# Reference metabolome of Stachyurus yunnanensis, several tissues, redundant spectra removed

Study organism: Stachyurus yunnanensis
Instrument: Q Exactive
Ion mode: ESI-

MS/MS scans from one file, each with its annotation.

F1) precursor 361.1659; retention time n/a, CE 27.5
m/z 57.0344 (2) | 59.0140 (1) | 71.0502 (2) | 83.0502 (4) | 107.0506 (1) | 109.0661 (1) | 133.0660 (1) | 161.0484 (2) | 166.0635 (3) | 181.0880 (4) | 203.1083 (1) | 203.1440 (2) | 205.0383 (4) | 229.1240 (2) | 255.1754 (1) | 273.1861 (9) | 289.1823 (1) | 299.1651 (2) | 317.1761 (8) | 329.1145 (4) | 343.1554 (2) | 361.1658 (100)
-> Likely formula C20H26O6 ([M-H]-, ion C20H25O6-). Estimated probability 0.95.

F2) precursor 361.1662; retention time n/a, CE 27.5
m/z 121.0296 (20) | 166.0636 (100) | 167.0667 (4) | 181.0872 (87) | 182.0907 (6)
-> Likely formula C20H26O6 ([M-H]-, ion C20H25O6-). Estimated probability 0.95.
Possible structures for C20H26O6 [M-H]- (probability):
  Ligraminol E, COc1cc(CC(CO)Oc2ccc(CCCO)cc2OC)ccc1O: 24%
  not listed: 76%

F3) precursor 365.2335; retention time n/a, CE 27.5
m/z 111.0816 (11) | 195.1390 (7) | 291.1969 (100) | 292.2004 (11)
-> Ion formula C21H33O5-; adduct and structure open. Estimated probability 1.00.

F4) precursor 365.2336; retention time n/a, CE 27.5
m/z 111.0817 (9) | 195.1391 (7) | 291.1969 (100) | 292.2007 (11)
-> Ion formula C21H33O5-; adduct and structure open. Estimated probability 1.00.

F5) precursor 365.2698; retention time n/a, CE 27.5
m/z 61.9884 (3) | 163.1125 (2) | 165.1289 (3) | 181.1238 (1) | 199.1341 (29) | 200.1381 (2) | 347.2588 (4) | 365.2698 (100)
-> Ion formula C22H37O4-; adduct and structure open. Estimated probability 1.00.

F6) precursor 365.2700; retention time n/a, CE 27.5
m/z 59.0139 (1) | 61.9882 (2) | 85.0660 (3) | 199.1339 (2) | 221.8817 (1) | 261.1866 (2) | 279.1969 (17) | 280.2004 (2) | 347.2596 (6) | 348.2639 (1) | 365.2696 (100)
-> Ion formula C22H37O4-; adduct and structure open. Estimated probability 1.00.

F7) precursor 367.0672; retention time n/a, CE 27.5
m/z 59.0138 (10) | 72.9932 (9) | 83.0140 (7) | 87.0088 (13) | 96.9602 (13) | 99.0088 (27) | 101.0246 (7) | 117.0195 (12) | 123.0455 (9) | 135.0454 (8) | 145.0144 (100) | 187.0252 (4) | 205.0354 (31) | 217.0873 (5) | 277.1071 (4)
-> Likely formula C16H16O10 ([M-H]-, ion C16H15O10-). Estimated probability 0.99.
Possible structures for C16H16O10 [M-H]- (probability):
  CC(=O)OC(CC(=O)O)C(OC(=O)C=Cc1ccc(O)c(O)c1)C(=O)O (in silico): 11%
  not listed: 89%

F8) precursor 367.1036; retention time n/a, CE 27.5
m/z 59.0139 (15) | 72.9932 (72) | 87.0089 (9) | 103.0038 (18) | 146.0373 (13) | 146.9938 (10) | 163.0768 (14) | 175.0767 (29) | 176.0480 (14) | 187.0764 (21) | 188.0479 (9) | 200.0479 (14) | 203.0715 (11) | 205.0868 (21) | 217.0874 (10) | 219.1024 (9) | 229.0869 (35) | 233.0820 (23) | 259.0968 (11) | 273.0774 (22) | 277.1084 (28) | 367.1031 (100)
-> Likely formula C17H20O9 ([M-H]-, ion C17H19O9-). Estimated probability 0.99.

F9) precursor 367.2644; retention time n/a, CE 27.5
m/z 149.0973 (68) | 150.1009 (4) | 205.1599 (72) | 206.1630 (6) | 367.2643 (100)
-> Likely formula C25H36O2 ([M-H]-, ion C25H35O2-). Estimated probability 1.00.
Possible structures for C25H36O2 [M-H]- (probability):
  CC(C)(C)CC(C)(C)c1ccc(O)c(Cc2cc(C(C)(C)C)ccc2O)c1 (in silico): 18%
  CC(C)(C)c1cc(Cc2cccc(C(C)(C)C)c2O)c(O)c(C(C)(C)C)c1: 4%
  CC(C)(C)c1ccc(O)c(Cc2cc(C(C)(C)C)cc(C(C)(C)C)c2O)c1 (in silico): 3%
  not listed: 75%

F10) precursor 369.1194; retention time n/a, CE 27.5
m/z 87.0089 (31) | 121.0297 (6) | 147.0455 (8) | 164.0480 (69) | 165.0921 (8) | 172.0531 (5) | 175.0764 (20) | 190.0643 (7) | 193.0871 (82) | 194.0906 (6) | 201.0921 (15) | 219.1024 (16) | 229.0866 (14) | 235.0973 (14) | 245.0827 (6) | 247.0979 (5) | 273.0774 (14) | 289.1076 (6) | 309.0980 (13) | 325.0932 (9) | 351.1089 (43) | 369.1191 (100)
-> Ion formula C17H21O9-; adduct and structure open. Estimated probability 0.98.

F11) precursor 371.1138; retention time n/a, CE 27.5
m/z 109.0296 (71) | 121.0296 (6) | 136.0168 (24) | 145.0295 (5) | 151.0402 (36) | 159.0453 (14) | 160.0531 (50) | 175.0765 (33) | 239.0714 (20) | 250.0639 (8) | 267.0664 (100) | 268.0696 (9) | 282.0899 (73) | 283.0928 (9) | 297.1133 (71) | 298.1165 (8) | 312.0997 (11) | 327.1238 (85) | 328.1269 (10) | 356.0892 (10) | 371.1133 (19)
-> Ion formula C20H19O7-; adduct and structure open. Estimated probability 1.00.

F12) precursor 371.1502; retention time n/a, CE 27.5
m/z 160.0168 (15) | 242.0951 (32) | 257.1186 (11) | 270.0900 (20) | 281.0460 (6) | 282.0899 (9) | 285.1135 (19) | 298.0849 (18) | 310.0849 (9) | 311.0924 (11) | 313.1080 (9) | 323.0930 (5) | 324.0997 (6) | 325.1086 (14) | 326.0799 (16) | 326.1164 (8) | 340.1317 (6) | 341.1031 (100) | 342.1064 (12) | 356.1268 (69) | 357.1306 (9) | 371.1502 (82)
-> Likely formula C21H24O6 ([M-H]-, ion C21H23O6-). Estimated probability 0.99.

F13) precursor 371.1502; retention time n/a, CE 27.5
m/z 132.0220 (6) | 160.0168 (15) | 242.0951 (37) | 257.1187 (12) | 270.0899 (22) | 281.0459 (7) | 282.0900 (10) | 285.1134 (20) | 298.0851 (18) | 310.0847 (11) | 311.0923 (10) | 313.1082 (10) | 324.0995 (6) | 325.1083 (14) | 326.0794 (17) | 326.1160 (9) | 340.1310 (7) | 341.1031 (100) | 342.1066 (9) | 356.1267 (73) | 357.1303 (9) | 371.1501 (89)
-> Likely formula C21H24O6 ([M-H]-, ion C21H23O6-). Estimated probability 0.99.

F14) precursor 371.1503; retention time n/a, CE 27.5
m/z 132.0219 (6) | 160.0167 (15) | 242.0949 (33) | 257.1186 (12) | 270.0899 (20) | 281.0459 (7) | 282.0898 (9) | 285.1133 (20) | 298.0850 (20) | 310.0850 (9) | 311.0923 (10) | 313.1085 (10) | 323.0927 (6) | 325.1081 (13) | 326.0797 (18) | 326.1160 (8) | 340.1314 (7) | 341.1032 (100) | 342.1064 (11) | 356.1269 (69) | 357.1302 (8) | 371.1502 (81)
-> Likely formula C21H24O6 ([M-H]-, ion C21H23O6-). Estimated probability 0.99.

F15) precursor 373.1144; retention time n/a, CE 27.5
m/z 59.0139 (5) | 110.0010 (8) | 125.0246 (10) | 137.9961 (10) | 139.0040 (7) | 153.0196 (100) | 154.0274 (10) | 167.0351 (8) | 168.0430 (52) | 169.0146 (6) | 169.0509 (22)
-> Likely formula C16H22O10 ([M-H]-, ion C16H21O10-). Class: Organooxygen compounds. Estimated probability 0.99.

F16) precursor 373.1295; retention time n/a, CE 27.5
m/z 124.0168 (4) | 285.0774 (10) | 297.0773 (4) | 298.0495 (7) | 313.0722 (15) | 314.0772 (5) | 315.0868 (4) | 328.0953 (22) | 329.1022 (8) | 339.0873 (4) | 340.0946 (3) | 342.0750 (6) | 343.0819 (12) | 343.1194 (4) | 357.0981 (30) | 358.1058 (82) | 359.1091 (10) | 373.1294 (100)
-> Likely formula C20H22O7 ([M-H]-, ion C20H21O7-). Estimated probability 0.75.

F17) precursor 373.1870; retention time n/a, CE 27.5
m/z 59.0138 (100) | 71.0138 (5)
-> Likely formula C18H30O8 ([M-H]-, ion C18H29O8-). Estimated probability 0.96.

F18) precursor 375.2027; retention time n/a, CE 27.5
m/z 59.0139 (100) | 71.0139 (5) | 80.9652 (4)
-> Ion formula C18H31O8-; adduct and structure open. Estimated probability 1.00.

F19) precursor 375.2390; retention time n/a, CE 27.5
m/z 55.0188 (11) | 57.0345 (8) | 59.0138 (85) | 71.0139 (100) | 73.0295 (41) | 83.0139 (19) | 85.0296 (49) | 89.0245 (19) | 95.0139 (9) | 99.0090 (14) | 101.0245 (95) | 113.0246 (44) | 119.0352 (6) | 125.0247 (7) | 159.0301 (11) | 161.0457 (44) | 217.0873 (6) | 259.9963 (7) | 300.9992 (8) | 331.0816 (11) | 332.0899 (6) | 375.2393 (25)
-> Likely formula C19H36O7 ([M-H]-, ion C19H35O7-). Estimated probability 0.99.

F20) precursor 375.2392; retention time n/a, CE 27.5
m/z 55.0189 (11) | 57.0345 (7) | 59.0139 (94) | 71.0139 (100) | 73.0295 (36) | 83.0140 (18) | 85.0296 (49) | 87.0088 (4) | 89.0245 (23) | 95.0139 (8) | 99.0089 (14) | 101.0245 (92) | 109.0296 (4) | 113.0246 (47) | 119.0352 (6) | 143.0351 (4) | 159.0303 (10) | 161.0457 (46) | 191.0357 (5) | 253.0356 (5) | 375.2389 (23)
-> Likely formula C19H36O7 ([M-H]-, ion C19H35O7-). Estimated probability 0.99.
